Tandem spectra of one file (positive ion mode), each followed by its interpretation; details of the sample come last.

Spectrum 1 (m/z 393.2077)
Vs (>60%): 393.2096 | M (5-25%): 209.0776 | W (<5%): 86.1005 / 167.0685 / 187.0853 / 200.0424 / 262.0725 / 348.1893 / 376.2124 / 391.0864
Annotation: Composition C16H34NaO9+; not identified further. This ion alone may not settle the call. Confidence 0.93. It comes off at 2.4 min.

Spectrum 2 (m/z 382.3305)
Vs (>60%): 100.0759 [C5H10NO+] | S (25-60%): 382.3299 [C23H44NO3+ (precursor)] | M (5-25%): 95.0860 [C7H11+] / 100.0412 [C4H6NO2+] / 101.0788 / 109.1026 [C8H13+] / 118.0876 [C5H12NO2+] / 279.2298 [C18H31O2+] / 337.2750 [C21H37O3+ loss of C2H7N] / 380.3158
Annotation: C23H44NO3+; most likely C23H43NO3 as [M+H]+. No structure assigned. Confidence 0.97. It comes off at 7.2 min.

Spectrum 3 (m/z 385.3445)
Vs (>60%): 367.3324 [C27H43+ loss of H2O] / 385.3457 [C27H45O+ (precursor)] | M (5-25%): 105.0696 [C8H9+] / 159.1192 / 173.1339 [C13H17+] / 213.1682 / 219.2107 [C16H27+] / 255.2111 [C19H27+] / 368.3297 / 368.3575
Annotation: Composition C27H45O+; not identified further. Likely class: Steroids and steroid derivatives. Confidence 0.99. It comes off at 8.6 min.
Chance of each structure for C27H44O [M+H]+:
0.13 Previtamin D3, CC1=C(C=CC2=CCCC3(C)C2CCC3C(C)CCCC(C)C)CC(O)CC1
0.87 not listed

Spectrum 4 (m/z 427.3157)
Vs (>60%): 113.0711 [C5H9N2O+] | M (5-25%): 114.0729 / 147.0787 | W (<5%): 115.0791 / 147.0607 / 215.1294 / 251.2052 / 253.1761 / 425.2599 / 425.2873
Annotation: Composition C23H43N2O5+; not identified further. This ion alone may not settle the call. Confidence 0.94. It comes off at 6.3 min.

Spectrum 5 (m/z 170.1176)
Vs (>60%): 170.1171 [C9H16NO2+ (precursor)] | M (5-25%): 107.0873 [C8H11+ loss of CH5NO2] / 125.0935 / 142.1236 [C8H16NO+ loss of CO] / 153.0914 [C9H13O2+ loss of NH3] | W (<5%): 91.0531 [C7H7+ loss of C2H9NO2] / 97.1012 [C7H13+ loss of C2H3NO2] / 109.1008 [C8H13+ loss of CH3NO2] / 124.1160 / 135.0811 [C9H11O+ loss of H2O + NH3]
Annotation: Composition C9H16NO2+; not identified further. Confidence 1.00. It comes off at 2.5 min.

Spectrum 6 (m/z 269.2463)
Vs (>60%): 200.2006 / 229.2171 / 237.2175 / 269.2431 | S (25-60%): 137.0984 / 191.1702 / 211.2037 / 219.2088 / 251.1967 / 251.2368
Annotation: Not annotated. It comes off at 7.0 min.

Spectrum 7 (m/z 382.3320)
Vs (>60%): 100.0773 [C5H10NO+] / 118.0863 [C5H12NO2+] / 382.3303 [C23H44NO3+ (precursor)] | M (5-25%): 119.0959 / 123.1168 [C9H15+] / 336.3421 / 364.3199 [C23H42NO2+ loss of H2O] / 380.2891 | W (<5%): 121.1063 / 337.3334
Annotation: C23H44NO3+; most likely C23H43NO3 as [M+H]+. No structure assigned. Confidence 0.82. It comes off at 7.5 min.

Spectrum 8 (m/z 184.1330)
Vs (>60%): 149.0977 [C10H13O+ loss of H2O + NH3] / 167.1077 [C10H15O2+ loss of NH3] | M (5-25%): 93.0655 / 95.0909 / 121.0973 / 131.0852 [C10H11+ loss of 2 H2O + NH3] / 149.0729 / 150.1034 / 159.9732 / 166.0854
Annotation: Composition C10H18NO2+; not identified further. Confidence 0.97. It comes off at 3.6 min.

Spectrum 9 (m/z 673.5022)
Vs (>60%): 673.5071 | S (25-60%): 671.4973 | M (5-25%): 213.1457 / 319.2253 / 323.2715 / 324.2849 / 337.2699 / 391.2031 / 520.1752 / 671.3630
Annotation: Unknown. It comes off at 8.8 min.

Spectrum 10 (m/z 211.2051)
Vs (>60%): 95.0856 [C7H11+] / 109.1013 [C8H13+] / 149.0587 | S (25-60%): 81.0667 / 85.1022 [C6H13+] / 105.0336 / 111.1152 [C8H15+] / 123.1184 [C9H15+ loss of C5H12O] / 211.2045 [C14H27O+ (precursor)] | M (5-25%): 97.1020 [C7H13+]
Annotation: Composition C14H27O+; not identified further. Confidence 0.99. It comes off at 7.0 min.
Chance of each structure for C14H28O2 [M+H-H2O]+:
0.30 Myristic acid, CCCCCCCCCCCCCC(=O)O
0.04 1-hydroxytetradecan-4-one, CCCCCCCCCCC(=O)CCCO
0.66 not listed

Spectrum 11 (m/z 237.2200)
Vs (>60%): 237.2198 [C16H29O+ (precursor)] | M (5-25%): 97.1044 / 121.1025 [C9H13+] / 163.0729 / 219.2091 [C16H27+ loss of H2O] | W (<5%): 95.0865 [C7H11+] / 107.0900 / 135.1160 [C10H15+] / 137.1318 [C10H17+] / 165.1691
Annotation: Composition C16H29O+; not identified further. Confidence 1.00. It comes off at 7.1 min.

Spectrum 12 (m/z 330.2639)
Vs (>60%): 330.2633 [C18H36NO4+ (precursor)] | S (25-60%): 144.1386 [C8H18NO+] | M (5-25%): 145.1424 / 149.0595 [C9H9O2+] / 295.2276 [C18H31O3+ loss of H2O + NH3] / 312.2564 [C18H34NO3+ loss of H2O] | W (<5%): 109.0987 / 189.1029 / 295.1862 / 296.2295
Annotation: C18H36NO4+; most likely C18H35NO4 as [M+H]+. No structure assigned. Confidence 0.87. It comes off at 3.9 min.

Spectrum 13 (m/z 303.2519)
Vs (>60%): 211.2039 [C14H27O+ loss of C3H8O3] / 285.2415 [C17H33O3+ loss of H2O] | M (5-25%): 95.0856 [C7H11+] / 97.1009 [C7H13+] / 109.1017 [C8H13+] / 111.1195 / 123.1171 [C9H15+] / 212.2061 / 229.2173 [C14H29O2+ loss of C3H6O2] / 286.2455
Annotation: C17H34O4, [M+H]+: MG 14:0 or an isomer (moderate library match). It comes off at 6.5 min.

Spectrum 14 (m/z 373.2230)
Vs (>60%): 211.1688 [C13H23O2+] | S (25-60%): 193.1590 [C13H21O+] | M (5-25%): 109.1012 [C8H13+] / 133.0875 [C6H13O3+] / 135.1210 / 137.0932 / 175.1487 [C13H19+] / 177.1068 / 188.0959 / 212.1732
Annotation: C19H33O7+; most likely C19H32O7 as [M+H]+. No structure assigned. Likely class: Fatty Acyls. Confidence 0.92. It comes off at 3.1 min.

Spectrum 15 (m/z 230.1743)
Vs (>60%): 100.0751 [C5H10NO+] / 212.1627 [C12H22NO2+ loss of H2O] / 213.1467 [C12H21O3+ loss of NH3] / 230.1744 [C12H24NO3+ (precursor)] | S (25-60%): 173.1218 / 212.1415 | M (5-25%): 118.0864 [C5H12NO2+] / 119.0920 / 149.1337 [C11H17+ loss of CH7NO3] / 160.9942
Annotation: Composition C12H24NO3+; not identified further. Confidence 0.98. It comes off at 3.7 min.

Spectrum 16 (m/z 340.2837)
Vs (>60%): 340.2837 [C20H38NO3+ (precursor)] | M (5-25%): 280.2640 [C18H34NO+ loss of C2H4O2] / 298.2733 [C18H36NO2+ loss of C2H2O] | W (<5%): 93.0693 [C7H9+] / 97.1016 [C7H13+] / 163.0726 / 245.2301 / 263.2368 [C18H31O+ loss of C2H7NO2] / 299.2810 / 322.2720 [C20H36NO2+ loss of H2O]
Annotation: C20H38NO3+; most likely C20H37NO3 as [M+H]+. No structure assigned. Confidence 0.78. It comes off at 6.7 min.

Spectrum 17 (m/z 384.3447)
Vs (>60%): 100.0773 [C5H10NO+] | M (5-25%): 87.0457 [C4H7O2+] / 118.0858 [C5H12NO2+] / 245.2220 / 263.2207 / 264.2461 / 291.2532 / 339.2872 [C21H39O3+ loss of C2H7N] / 367.3211 [C23H43O3+ loss of NH3] / 382.3356
Annotation: C23H46NO3+; most likely C23H45NO3 as [M+H]+. No structure assigned. Confidence 0.95. It comes off at 7.5 min.
Chance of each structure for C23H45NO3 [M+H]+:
0.11 5-(octadecanoylamino)pentanoic acid, CCCCCCCCCCCCCCCCCC(=O)NCCCCC(=O)O (in silico)
0.89 not listed

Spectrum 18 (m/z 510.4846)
Vs (>60%): 264.2708 [C18H34N+] / 492.4761 [C32H62NO2+ loss of H2O] | S (25-60%): 236.2326 / 237.2361 / 493.4757 | M (5-25%): 224.2309 / 236.1834 / 264.2103 / 282.2806 [C18H36NO+] / 474.4699 [C32H60NO+ loss of 2 H2O]
Annotation: Head-group and chain ions give ceramide: Cer 18:1;O2/14:0, C32H63NO3, [M+H]+. It comes off at 9.3 min.

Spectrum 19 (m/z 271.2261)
Vs (>60%): 253.2168 [C16H29O2+ loss of H2O] | S (25-60%): 235.2071 [C16H27O+ loss of 2 H2O] / 254.2189 | M (5-25%): 95.0897 / 115.0742 [C6H11O2+] / 161.1352 / 177.1608 / 217.1933 [C16H25+ loss of 3 H2O] / 253.1704 / 253.1830
Annotation: Composition C16H31O3+; not identified further. Confidence 0.91. It comes off at 6.6 min.
Chance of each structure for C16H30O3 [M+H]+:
0.10 13-butyl-4-hydroxy-oxacyclotridecan-2-one, CCCCC1CCCCCCCCC(O)CC(=O)O1
0.05 8-Oxohexadecanoic acid, CCCCCCCCC(=O)CCCCCCC(=O)O
0.85 not listed

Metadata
Organism or sample type: Homo sapiens
Mass spectrometer: maXis
Material: skin swab
Clinical group: deceased
Treatment: decomposition of donor body outdoors
Method: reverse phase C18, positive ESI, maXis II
Extract: 80% methanol
Study: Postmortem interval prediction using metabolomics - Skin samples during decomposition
